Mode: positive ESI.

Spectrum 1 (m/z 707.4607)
	moz = 79.054 | RelativeIntensity = 7 | ann = C6H7+
	moz = 81.070 | RelativeIntensity = 13 | ann = C6H9+
	moz = 83.085 | RelativeIntensity = 6 | ann = C6H11+
	moz = 85.101 | RelativeIntensity = 4 | ann = C6H13+
	moz = 93.070 | RelativeIntensity = 11 | ann = C7H9+
	moz = 95.085 | RelativeIntensity = 14 | ann = C7H11+
	moz = 107.085 | RelativeIntensity = 4 | ann = C8H11+
	moz = 109.101 | RelativeIntensity = 7 | ann = C8H13+
	moz = 121.101 | RelativeIntensity = 5 | ann = C9H13+
	moz = 134.982 | RelativeIntensity = 100 | ann = CH5NaO4P+
	moz = 451.221 | RelativeIntensity = 4 | ann = C22H37NaO6P+
	moz = 573.487 | RelativeIntensity = 21
	moz = 578.521 | RelativeIntensity = 5
	moz = 595.469 | RelativeIntensity = 100
	moz = 707.462 | RelativeIntensity = 29 | ann = C38H69NaO8P+ (precursor)
Which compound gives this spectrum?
C38H69NaO8P+; most likely C38H69O8P as [M+Na]+. No structure assigned. Eluted at 7.7 min.
Structure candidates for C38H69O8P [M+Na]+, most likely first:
- CCC=CCC=CCC=CCCCCCCCC(=O)OC(COC(=O)CCCCCCCCCCCCCCC)COP(=O)(O)OC (0.30)
- CCC=CCC=CCC=CCCCCCCCC(=O)OCC(COP(=O)(O)OC)OC(=O)CCCCCCCCCCCCCCC (in silico) (0.04)
- CCCCC=CCC=CCCCCCCCC(=O)OC(COC(=O)CCCCCCCC=CCCCCCCC)COP(=O)(O)OC (0.03)
- none of these (0.63)

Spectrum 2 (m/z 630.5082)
	moz = 79.054 | RelativeIntensity = 19 | ann = C6H7+
	moz = 81.070 | RelativeIntensity = 41 | ann = C6H9+
	moz = 91.054 | RelativeIntensity = 11 | ann = C7H7+
	moz = 93.070 | RelativeIntensity = 31 | ann = C7H9+
	moz = 95.085 | RelativeIntensity = 34 | ann = C7H11+
	moz = 105.070 | RelativeIntensity = 12 | ann = C8H9+
	moz = 107.085 | RelativeIntensity = 14 | ann = C8H11+
	moz = 109.101 | RelativeIntensity = 26 | ann = C8H13+
	moz = 117.070 | RelativeIntensity = 5 | ann = C9H9+
	moz = 119.085 | RelativeIntensity = 13 | ann = C9H11+
	moz = 121.101 | RelativeIntensity = 18 | ann = C9H13+
	moz = 123.117 | RelativeIntensity = 3
	moz = 131.085 | RelativeIntensity = 12 | ann = C10H11+
	moz = 133.101 | RelativeIntensity = 14 | ann = C10H13+
	moz = 135.117 | RelativeIntensity = 17 | ann = C10H15+
	moz = 137.132 | RelativeIntensity = 3
	moz = 145.101 | RelativeIntensity = 6 | ann = C11H13+
	moz = 147.116 | RelativeIntensity = 13 | ann = C11H15+
	moz = 149.133 | RelativeIntensity = 13 | ann = C11H17+
	moz = 159.117 | RelativeIntensity = 6 | ann = C12H15+
	moz = 161.132 | RelativeIntensity = 9 | ann = C12H17+
	moz = 163.148 | RelativeIntensity = 4
	moz = 173.132 | RelativeIntensity = 4 | ann = C13H17+
	moz = 187.149 | RelativeIntensity = 3
	moz = 259.205 | RelativeIntensity = 5 | ann = C18H27O+
	moz = 261.221 | RelativeIntensity = 13 | ann = C18H29O+
	moz = 335.257 | RelativeIntensity = 100 | ann = C21H35O3+
	moz = 595.471 | RelativeIntensity = 3
Best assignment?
[M+NH4]+ of DG 18:3_18:3, C39H64O5 (rule-based lipid annotation). Eluted at 6.6 min.

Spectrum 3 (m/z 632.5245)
	moz = 79.054 | RelativeIntensity = 15 | ann = C6H7+
	moz = 81.070 | RelativeIntensity = 77 | ann = C6H9+
	moz = 83.086 | RelativeIntensity = 24 | ann = C6H11+
	moz = 91.054 | RelativeIntensity = 9 | ann = C7H7+
	moz = 93.070 | RelativeIntensity = 35 | ann = C7H9+
	moz = 95.085 | RelativeIntensity = 73 | ann = C7H11+
	moz = 107.085 | RelativeIntensity = 27 | ann = C8H11+
	moz = 109.101 | RelativeIntensity = 40 | ann = C8H13+
	moz = 119.085 | RelativeIntensity = 9 | ann = C9H11+
	moz = 121.101 | RelativeIntensity = 33 | ann = C9H13+
	moz = 123.116 | RelativeIntensity = 8 | ann = C9H15+
	moz = 133.101 | RelativeIntensity = 27 | ann = C10H13+
	moz = 135.116 | RelativeIntensity = 15 | ann = C10H15+
	moz = 147.117 | RelativeIntensity = 14 | ann = C11H15+
	moz = 149.132 | RelativeIntensity = 14 | ann = C11H17+
	moz = 161.132 | RelativeIntensity = 11 | ann = C12H17+
	moz = 163.148 | RelativeIntensity = 8 | ann = C12H19+
	moz = 173.132 | RelativeIntensity = 6 | ann = C13H17+
	moz = 175.147 | RelativeIntensity = 12 | ann = C13H19+
	moz = 205.158 | RelativeIntensity = 6 | ann = C14H21O+
	moz = 261.221 | RelativeIntensity = 26 | ann = C18H29O+
	moz = 309.296 | RelativeIntensity = 7
	moz = 335.257 | RelativeIntensity = 100 | ann = C21H35O3+
	moz = 337.273 | RelativeIntensity = 93 | ann = C21H37O3+
	moz = 356.105 | RelativeIntensity = 6
	moz = 384.011 | RelativeIntensity = 7
	moz = 597.482 | RelativeIntensity = 24
Identity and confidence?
[M+NH4]+ of DG 18:2_18:3, C39H66O5 (rule-based lipid annotation). Eluted at 6.9 min.

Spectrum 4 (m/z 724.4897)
	moz = 79.054 | RelativeIntensity = 15 | ann = C6H7+
	moz = 81.070 | RelativeIntensity = 41 | ann = C6H9+
	moz = 83.085 | RelativeIntensity = 5 | ann = C6H11+
	moz = 91.054 | RelativeIntensity = 6 | ann = C7H7+
	moz = 93.070 | RelativeIntensity = 24 | ann = C7H9+
	moz = 95.085 | RelativeIntensity = 37 | ann = C7H11+
	moz = 97.101 | RelativeIntensity = 2
	moz = 105.070 | RelativeIntensity = 3
	moz = 107.085 | RelativeIntensity = 14 | ann = C8H11+
	moz = 109.101 | RelativeIntensity = 15 | ann = C8H13+
	moz = 112.999 | RelativeIntensity = 4
	moz = 119.085 | RelativeIntensity = 4
	moz = 121.101 | RelativeIntensity = 19 | ann = C9H13+
	moz = 123.116 | RelativeIntensity = 4 | ann = C9H15+
	moz = 126.090 | RelativeIntensity = 3
	moz = 129.009 | RelativeIntensity = 2
	moz = 133.100 | RelativeIntensity = 4 | ann = C10H13+
	moz = 135.116 | RelativeIntensity = 10 | ann = C10H15+
	moz = 147.117 | RelativeIntensity = 3
	moz = 149.132 | RelativeIntensity = 5 | ann = C11H17+
	moz = 163.148 | RelativeIntensity = 3
	moz = 169.026 | RelativeIntensity = 12
	moz = 289.872 | RelativeIntensity = 2
	moz = 317.250 | RelativeIntensity = 3
	moz = 319.220 | RelativeIntensity = 3
	moz = 337.277 | RelativeIntensity = 3
	moz = 597.487 | RelativeIntensity = 100
	moz = 699.135 | RelativeIntensity = 3
Annotation?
Composition C38H72NNaO8P+; not identified further. Another ion of the same compound would help confirm this. Eluted at 6.5 min.

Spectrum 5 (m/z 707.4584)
	moz = 79.054 | RelativeIntensity = 4
	moz = 81.070 | RelativeIntensity = 9 | ann = C6H9+
	moz = 83.086 | RelativeIntensity = 3
	moz = 85.101 | RelativeIntensity = 3
	moz = 91.054 | RelativeIntensity = 2
	moz = 93.070 | RelativeIntensity = 7 | ann = C7H9+
	moz = 95.085 | RelativeIntensity = 8 | ann = C7H11+
	moz = 109.101 | RelativeIntensity = 3
	moz = 121.101 | RelativeIntensity = 3
	moz = 134.981 | RelativeIntensity = 84 | ann = CH5NaO4P+
	moz = 135.117 | RelativeIntensity = 3
	moz = 409.002 | RelativeIntensity = 2
	moz = 451.223 | RelativeIntensity = 3
	moz = 548.596 | RelativeIntensity = 2
	moz = 573.489 | RelativeIntensity = 16 | ann = C37H65O4+
	moz = 578.518 | RelativeIntensity = 11
	moz = 595.469 | RelativeIntensity = 100
	moz = 634.179 | RelativeIntensity = 2
	moz = 707.458 | RelativeIntensity = 22 | ann = C38H69NaO8P+ (precursor)
Identity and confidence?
C38H69NaO8P+; most likely C38H69O8P as [M+Na]+. No structure assigned. Eluted at 6.6 min.
Structure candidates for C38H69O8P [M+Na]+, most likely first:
- CCC=CCC=CCC=CCCCCCCCC(=O)OC(COC(=O)CCCCCCCCCCCCCCC)COP(=O)(O)OC (0.30)
- CCC=CCC=CCC=CCCCCCCCC(=O)OCC(COP(=O)(O)OC)OC(=O)CCCCCCCCCCCCCCC (in silico) (0.04)
- CCCCC=CCC=CCCCCCCCC(=O)OC(COC(=O)CCCCCCCC=CCCCCCCC)COP(=O)(O)OC (0.03)
- none of these (0.63)

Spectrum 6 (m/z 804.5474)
	moz = 79.054 | RelativeIntensity = 2
	moz = 81.070 | RelativeIntensity = 9 | ann = C6H9+
	moz = 86.096 | RelativeIntensity = 42 | ann = C5H12N+
	moz = 91.909 | RelativeIntensity = 2
	moz = 93.070 | RelativeIntensity = 7 | ann = C7H9+
	moz = 95.086 | RelativeIntensity = 7 | ann = C7H11+
	moz = 107.085 | RelativeIntensity = 3
	moz = 109.101 | RelativeIntensity = 4
	moz = 121.100 | RelativeIntensity = 3
	moz = 131.086 | RelativeIntensity = 2
	moz = 133.101 | RelativeIntensity = 3
	moz = 135.116 | RelativeIntensity = 3
	moz = 146.982 | RelativeIntensity = 100 | ann = C2H5NaO4P+
	moz = 184.073 | RelativeIntensity = 14
	moz = 285.949 | RelativeIntensity = 2
	moz = 316.172 | RelativeIntensity = 2
	moz = 527.809 | RelativeIntensity = 2
	moz = 575.485 | RelativeIntensity = 2
	moz = 599.505 | RelativeIntensity = 9
	moz = 621.482 | RelativeIntensity = 41
	moz = 625.517 | RelativeIntensity = 2
	moz = 745.473 | RelativeIntensity = 19 | ann = C41H71NaO8P+ (loss of C3H9N)
	moz = 804.548 | RelativeIntensity = 21 | ann = C44H80NNaO8P+ (precursor)
What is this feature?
C44H80NNaO8P+; most likely C44H80NO8P as [M+Na]+. No structure assigned. Likely class: Glycerophospholipids. Eluted at 7.7 min.

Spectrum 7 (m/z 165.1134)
	moz = 83.060 | RelativeIntensity = 71 | ann = C4H7N2+ (loss of C4H6N2)
	moz = 107.060 | RelativeIntensity = 15 | ann = C6H7N2+ (loss of C2H6N2)
	moz = 122.071 | RelativeIntensity = 2
	moz = 123.091 | RelativeIntensity = 7 | ann = C7H11N2+ (loss of CH2N2)
	moz = 124.076 | RelativeIntensity = 5
	moz = 124.087 | RelativeIntensity = 24 | ann = C6H10N3+ (loss of C2H3N)
	moz = 125.071 | RelativeIntensity = 2
	moz = 147.091 | RelativeIntensity = 2
	moz = 148.087 | RelativeIntensity = 60 | ann = C8H10N3+ (loss of NH3)
	moz = 165.113 | RelativeIntensity = 100 | ann = C8H13N4+ (precursor)
What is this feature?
Composition C8H13N4+; not identified further. Eluted at 7.7 min.

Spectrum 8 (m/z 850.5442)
	moz = 79.054 | RelativeIntensity = 9 | ann = C6H7+
	moz = 81.070 | RelativeIntensity = 18 | ann = C6H9+
	moz = 83.086 | RelativeIntensity = 8 | ann = C6H11+
	moz = 85.101 | RelativeIntensity = 8 | ann = C6H13+
	moz = 91.054 | RelativeIntensity = 4 | ann = C7H7+
	moz = 93.070 | RelativeIntensity = 16 | ann = C7H9+
	moz = 95.085 | RelativeIntensity = 22 | ann = C7H11+
	moz = 97.101 | RelativeIntensity = 4 | ann = C7H13+
	moz = 105.069 | RelativeIntensity = 3
	moz = 107.085 | RelativeIntensity = 6 | ann = C8H11+
	moz = 109.101 | RelativeIntensity = 12 | ann = C8H13+
	moz = 119.086 | RelativeIntensity = 3
	moz = 121.101 | RelativeIntensity = 8 | ann = C9H13+
	moz = 123.117 | RelativeIntensity = 3
	moz = 131.085 | RelativeIntensity = 2
	moz = 133.101 | RelativeIntensity = 4
	moz = 135.116 | RelativeIntensity = 7 | ann = C10H15+
	moz = 145.101 | RelativeIntensity = 2
	moz = 184.073 | RelativeIntensity = 4
	moz = 239.236 | RelativeIntensity = 3
	moz = 261.221 | RelativeIntensity = 3
	moz = 573.487 | RelativeIntensity = 100 | ann = C37H65O4+
Annotation?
Level 3: PI 34:3 | C43H77O13P | [M+NH4]+. Eluted at 7.7 min.

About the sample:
Organism or sample type: Cucumis melo
MS platform: Q Exactive
Material: root, start section
Time: 5 days
Genotype: bslA mutant
Treatment: Bacillus velezensis FZB42
Title: bacterized roots
